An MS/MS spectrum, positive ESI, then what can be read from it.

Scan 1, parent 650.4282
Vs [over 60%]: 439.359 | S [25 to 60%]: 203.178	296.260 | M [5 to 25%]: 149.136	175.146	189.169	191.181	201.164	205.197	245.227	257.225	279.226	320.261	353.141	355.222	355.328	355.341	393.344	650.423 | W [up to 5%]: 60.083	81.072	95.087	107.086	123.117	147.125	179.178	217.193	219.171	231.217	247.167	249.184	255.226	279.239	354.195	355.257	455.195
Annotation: Assigned ions: 439.359 C30H47O2+, 296.260 C18H34NO2+. Composition C36H60NO9+; not identified further. Observed at 7.0 min.

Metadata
Source given for the study: unidentified soil organisms
Acquired on: TripleTOF 5600
This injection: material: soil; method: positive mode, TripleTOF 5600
Study: Nitrogen deposition soil samples
